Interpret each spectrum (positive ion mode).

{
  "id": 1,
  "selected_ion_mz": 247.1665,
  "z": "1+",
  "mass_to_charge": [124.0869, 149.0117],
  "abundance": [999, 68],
  "ann": ["C6H10N3+ loss of C6H9N3", ""]
}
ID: Composition C12H19N6+; not identified further. Confidence 0.97. Elutes at 510 s.

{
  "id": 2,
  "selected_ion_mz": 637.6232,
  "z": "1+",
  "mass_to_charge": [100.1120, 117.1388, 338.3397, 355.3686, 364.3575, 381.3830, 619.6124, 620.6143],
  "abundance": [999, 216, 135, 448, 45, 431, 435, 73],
  "ann": ["C6H14N+", "C6H17N2+", "", "C22H47N2O+", "C24H46NO+", "C24H49N2O+", "C40H79N2O2+ loss of H2O", ""]
}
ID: Likely formula C40H80N2O3 ([M+H]+, ion C40H81N2O3+). Likely class: Fatty Acyls. Confidence 0.98. Elutes at 641 s.

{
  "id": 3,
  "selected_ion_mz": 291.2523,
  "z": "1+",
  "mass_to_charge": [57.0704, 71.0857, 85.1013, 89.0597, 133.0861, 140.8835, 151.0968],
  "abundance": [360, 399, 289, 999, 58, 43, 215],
  "ann": ["C4H9+", "C5H11+", "C6H13+", "", "", "", "C6H15O4+ loss of C10H20"]
}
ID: Composition C16H35O4+; not identified further. Likely class: Organooxygen compounds. Confidence 1.00. Elutes at 432 s.

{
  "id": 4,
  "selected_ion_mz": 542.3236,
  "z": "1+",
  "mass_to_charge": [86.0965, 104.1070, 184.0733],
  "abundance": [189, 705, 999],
  "ann": ["C5H12N+", "C5H14NO+", "C5H15NO4P+"]
}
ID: Level 3: LPC 20:5 | C28H48NO7P | [M+H]+. Elutes at 404 s.

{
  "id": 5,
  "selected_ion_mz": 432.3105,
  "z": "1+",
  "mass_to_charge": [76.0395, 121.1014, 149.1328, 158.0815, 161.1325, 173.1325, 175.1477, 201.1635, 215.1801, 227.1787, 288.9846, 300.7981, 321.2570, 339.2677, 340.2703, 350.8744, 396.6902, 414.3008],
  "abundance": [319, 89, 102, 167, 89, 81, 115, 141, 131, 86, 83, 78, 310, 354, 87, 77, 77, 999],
  "ann": ["C2H6NO2+", "C9H13+", "C11H17+", "C7H12NO3+", "C12H17+", "C13H17+", "C13H19+", "C15H21+", "C16H23+", "C17H23+", "", "", "C24H33+ loss of C2H9NO4", "C24H35O+ loss of C2H7NO3", "", "", "", "C26H40NO3+ loss of H2O"]
}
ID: Composition C26H42NO4+; not identified further. Likely class: Steroids and steroid derivatives. Confidence 1.00. Elutes at 362 s.

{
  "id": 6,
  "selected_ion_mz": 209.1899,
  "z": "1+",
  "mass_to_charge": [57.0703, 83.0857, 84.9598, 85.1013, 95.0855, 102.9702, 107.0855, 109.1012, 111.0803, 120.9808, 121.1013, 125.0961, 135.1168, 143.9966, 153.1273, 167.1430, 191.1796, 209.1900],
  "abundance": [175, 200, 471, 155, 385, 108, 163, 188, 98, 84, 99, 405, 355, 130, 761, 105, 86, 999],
  "ann": ["C4H9+ loss of C10H16O", "C6H11+ loss of C8H14O", "", "C6H13+ loss of C8H12O", "C7H11+ loss of C7H14O", "", "C8H11+ loss of C6H14O", "C8H13+ loss of C6H12O", "C7H11O+ loss of C7H14", "", "C9H13+ loss of C5H12O", "C8H13O+ loss of C6H12", "C10H15+ loss of C4H10O", "", "C10H17O+ loss of C4H8", "C11H19O+ loss of C3H6", "C14H23+ loss of H2O", "C14H25O+ precursor"]
}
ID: Composition C14H25O+; not identified further. Confidence 0.97. Elutes at 371 s.
Candidates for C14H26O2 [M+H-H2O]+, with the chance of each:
  2,4,7,9-Tetramethyl-5-decyne-4,7-diol, CC(C)CC(C)(O)C#CC(C)(O)CC(C)C, p=0.30
  something else, p=0.70

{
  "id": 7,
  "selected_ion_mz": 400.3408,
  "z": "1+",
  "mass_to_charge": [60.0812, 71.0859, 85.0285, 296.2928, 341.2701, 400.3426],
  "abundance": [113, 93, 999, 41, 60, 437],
  "ann": ["C3H10N+", "C5H11+", "C4H5O2+", "", "", "C23H46NO4+ precursor"]
}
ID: Composition C23H46NO4+; not identified further. Likely class: Fatty Acyls. Confidence 1.00. Elutes at 431 s.

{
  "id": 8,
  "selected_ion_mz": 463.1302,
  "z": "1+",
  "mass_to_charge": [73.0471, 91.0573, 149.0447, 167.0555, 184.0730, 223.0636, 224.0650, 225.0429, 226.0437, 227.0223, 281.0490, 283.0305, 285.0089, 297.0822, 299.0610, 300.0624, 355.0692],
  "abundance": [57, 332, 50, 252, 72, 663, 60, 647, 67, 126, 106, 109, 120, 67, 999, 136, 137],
  "ann": ["", "C4H11S+", "", "", "", "", "", "", "", "", "", "", "", "", "C16H13NO3S+•", "", "C19H10F3N2O2+ loss of C4H12OS"]
}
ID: C23H25F3N2O5S, [M+H-2H2O]+, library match (level 2). SMILES CC1CN(c2ccc(OC(F)(F)F)cc2)CC(C)N1S(=O)(=O)c1cccc2c1CC(C(=O)O)C2. Elutes at 504 s.

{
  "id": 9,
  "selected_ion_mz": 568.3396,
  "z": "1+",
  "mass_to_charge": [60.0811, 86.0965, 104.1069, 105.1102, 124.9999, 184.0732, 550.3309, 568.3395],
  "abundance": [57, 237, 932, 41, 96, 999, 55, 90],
  "ann": ["C3H10N+", "C5H12N+", "C5H14NO+", "", "C2H6O4P+", "C5H15NO4P+", "C30H49NO6P+ loss of H2O", "C30H51NO7P+ precursor"]
}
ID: LPC 22:6, C30H50NO7P, [M+H]+; lysophosphatidylcholine by its class-specific fragments. Elutes at 421 s.

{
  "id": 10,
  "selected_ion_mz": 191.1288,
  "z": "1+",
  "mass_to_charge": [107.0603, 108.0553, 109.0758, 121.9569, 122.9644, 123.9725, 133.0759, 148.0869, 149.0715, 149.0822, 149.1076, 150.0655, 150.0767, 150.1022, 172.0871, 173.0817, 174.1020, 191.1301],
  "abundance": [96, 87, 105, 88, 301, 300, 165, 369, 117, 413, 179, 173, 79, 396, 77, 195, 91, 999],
  "ann": ["C6H7N2+ loss of C4H8N2", "C5H6N3+ loss of C5H9N", "C6H9N2+ loss of C4H6N2", "", "", "", "C8H9N2+ loss of C2H6N2", "C8H10N3+ loss of C2H5N", "", "C7H9N4+ loss of C3H6", "C9H13N2+ loss of CH2N2", "", "", "C8H12N3+ loss of C2H3N", "", "", "C10H12N3+ loss of NH3", "C10H15N4+ precursor"]
}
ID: Composition C10H15N4+; not identified further. Confidence 0.92. Elutes at 595 s.

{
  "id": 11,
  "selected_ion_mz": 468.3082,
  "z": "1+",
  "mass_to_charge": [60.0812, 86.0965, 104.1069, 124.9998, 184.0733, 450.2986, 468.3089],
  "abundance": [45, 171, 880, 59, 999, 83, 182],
  "ann": ["C3H10N+", "C5H12N+", "C5H14NO+", "C2H6O4P+", "C5H15NO4P+", "C22H45NO6P+ loss of H2O", "C22H47NO7P+ precursor"]
}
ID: Level 3: LPC 14:0 | C22H46NO7P | [M+H]+. The spectrum gives chain length, not branching or attachment site. Elutes at 397 s.

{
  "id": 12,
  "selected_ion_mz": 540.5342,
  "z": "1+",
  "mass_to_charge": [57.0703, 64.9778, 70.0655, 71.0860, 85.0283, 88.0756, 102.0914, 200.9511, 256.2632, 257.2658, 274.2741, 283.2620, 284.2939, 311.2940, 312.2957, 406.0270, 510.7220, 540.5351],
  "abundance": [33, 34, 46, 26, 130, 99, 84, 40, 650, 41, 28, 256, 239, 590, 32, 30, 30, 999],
  "ann": ["C4H9+", "", "C4H8N+", "C5H11+", "C4H5O2+", "C4H10NO+", "C5H12NO+", "", "C16H34NO+", "", "C16H36NO2+", "C18H35O2+", "C18H38NO+", "C20H39O2+", "", "", "", "C34H70NO3+ precursor"]
}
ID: Composition C34H70NO3+; not identified further. Confidence 0.99. Elutes at 574 s.

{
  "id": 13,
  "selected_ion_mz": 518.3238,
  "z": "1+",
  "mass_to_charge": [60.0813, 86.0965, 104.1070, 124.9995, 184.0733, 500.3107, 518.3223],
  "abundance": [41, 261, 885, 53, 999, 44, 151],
  "ann": ["C3H10N+", "C5H12N+", "C5H14NO+", "C2H6O4P+", "C5H15NO4P+", "", "C26H49NO7P+ precursor"]
}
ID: LPC 18:3, C26H48NO7P, [M+H]+; lysophosphatidylcholine by its class-specific fragments. Elutes at 402 s.

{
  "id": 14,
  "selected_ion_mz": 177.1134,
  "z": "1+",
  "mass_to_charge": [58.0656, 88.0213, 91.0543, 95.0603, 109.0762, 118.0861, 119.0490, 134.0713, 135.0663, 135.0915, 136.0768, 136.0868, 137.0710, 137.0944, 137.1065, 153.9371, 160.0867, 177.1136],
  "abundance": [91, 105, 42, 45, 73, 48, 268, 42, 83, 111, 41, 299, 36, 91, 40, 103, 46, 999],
  "ann": ["C3H8N+ loss of C6H5N3", "", "C7H7+ loss of C2H6N4", "C5H7N2+ loss of C4H6N2", "C6H9N2+ loss of C3H4N2", "", "", "C7H8N3+ loss of C2H5N", "C6H7N4+ loss of C3H6", "C8H11N2+ loss of CH2N2", "", "C7H10N3+ loss of C2H3N", "", "C7H11N3+•", "C8H13N2+ loss of CN2", "", "C9H10N3+ loss of NH3", "C9H13N4+ precursor"]
}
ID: Composition C9H13N4+; not identified further. This ion alone may not settle the call. Confidence 0.96. Elutes at 606 s.

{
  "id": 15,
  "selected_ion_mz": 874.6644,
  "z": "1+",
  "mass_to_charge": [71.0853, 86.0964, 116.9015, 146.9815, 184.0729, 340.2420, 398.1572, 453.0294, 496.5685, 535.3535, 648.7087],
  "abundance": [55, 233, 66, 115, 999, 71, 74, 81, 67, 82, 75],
  "ann": ["C5H11+", "C5H12N+", "", "", "C5H15NO4P+", "", "", "", "", "C31H52O5P+", ""]
}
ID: Likely formula C52H92NO7P ([M+H]+, ion C52H93NO7P+). Likely class: Glycerophospholipids. Confidence 0.92. Elutes at 545 s.

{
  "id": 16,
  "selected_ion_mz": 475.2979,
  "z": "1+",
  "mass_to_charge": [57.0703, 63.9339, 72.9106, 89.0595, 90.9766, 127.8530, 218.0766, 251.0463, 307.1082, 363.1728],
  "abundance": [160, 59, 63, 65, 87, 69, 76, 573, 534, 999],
  "ann": ["C4H9+", "", "", "", "", "", "", "C12H12O4P+", "C16H20O4P+ loss of C12H24", "C20H28O4P+ loss of C8H16"]
}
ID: Likely formula C28H43O4P ([M+H]+, ion C28H44O4P+). Likely class: Organic phosphoric acids and derivatives. Confidence 0.95. Elutes at 572 s.
Candidates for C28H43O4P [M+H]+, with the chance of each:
  bis(2,4-ditert-butylphenyl) hydrogen phosphate, CC(C)(C)c1ccc(OP(=O)(O)Oc2ccc(C(C)(C)C)cc2C(C)(C)C)c(C(C)(C)C)c1, p=0.34
  something else, p=0.66

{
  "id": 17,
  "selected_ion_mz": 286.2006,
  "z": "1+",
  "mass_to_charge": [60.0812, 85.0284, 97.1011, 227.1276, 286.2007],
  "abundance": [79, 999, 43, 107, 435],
  "ann": ["C3H10N+", "C4H5O2+", "C7H13+ loss of C8H15NO4", "C12H19O4+ loss of C3H9N", "C15H28NO4+ precursor"]
}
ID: Composition C15H28NO4+; not identified further. Likely class: Fatty Acyls. Confidence 1.00. Elutes at 252 s.

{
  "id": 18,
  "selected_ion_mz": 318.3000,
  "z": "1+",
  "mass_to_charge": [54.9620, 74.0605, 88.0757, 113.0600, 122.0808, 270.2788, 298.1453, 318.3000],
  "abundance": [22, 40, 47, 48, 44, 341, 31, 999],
  "ann": ["", "C3H8NO+", "C4H10NO+", "C6H9O2+", "C4H12NO3+ loss of C14H28", "C17H36NO+ loss of CH4O2", "", "C18H40NO3+ precursor"]
}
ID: Composition C18H40NO3+; not identified further. Likely class: Organonitrogen compounds. Confidence 0.96. Elutes at 383 s.
Candidates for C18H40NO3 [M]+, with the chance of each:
  CCCCCCCCCCCCCC[N+](O)(CCO)CCO (in silico), p=0.15
  CCCCCCCCCCCCCC[N+](CO)(CO)CCO (in silico), p=0.05
  something else, p=0.80

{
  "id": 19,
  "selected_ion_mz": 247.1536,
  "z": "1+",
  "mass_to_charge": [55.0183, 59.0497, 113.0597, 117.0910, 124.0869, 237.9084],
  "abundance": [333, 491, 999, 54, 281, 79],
  "ann": ["C3H3O+ loss of C9H20O4", "C3H7O+ loss of C9H16O4", "C6H9O2+ loss of C6H14O3", "C6H13O2+ loss of C6H10O3", "", ""]
}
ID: Likely formula C12H22O5 ([M+H]+, ion C12H23O5+). Confidence 0.99. Elutes at 275 s.

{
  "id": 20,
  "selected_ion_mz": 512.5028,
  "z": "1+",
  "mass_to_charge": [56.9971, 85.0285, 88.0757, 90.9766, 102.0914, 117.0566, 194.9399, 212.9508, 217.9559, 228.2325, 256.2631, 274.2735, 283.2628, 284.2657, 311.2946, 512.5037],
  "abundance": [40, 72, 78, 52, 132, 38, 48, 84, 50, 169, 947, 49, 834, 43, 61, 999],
  "ann": ["C2HO2+", "C4H5O2+", "C4H10NO+", "", "C5H12NO+", "", "", "", "", "C14H30NO+", "C16H34NO+", "C16H36NO2+", "C18H35O2+", "", "C20H39O2+", "C32H66NO3+ precursor"]
}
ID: Composition C32H66NO3+; not identified further. Confidence 0.99. Elutes at 552 s.

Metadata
Sample origin: Homo sapiens
Instrument: Q Exactive
Preparation in this study: 80% ethanol extraction of NIST SRM 1950; UHPLC on Phenomenex Kinetex (1.3, 1.7, 2.6 um) and Luna (1.6 um Polar, PS) C18 columns; Thermo Q Exactive, positive mode, DDA MS2.
Run details: method: Kinetex 1.3 um C18; dose: dilution factor 25; material: serum (NIST SRM 1950); extract: 80% ethanol
Data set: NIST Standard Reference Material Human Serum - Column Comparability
Tags: GNPS, NIST, Serum, Chromatography
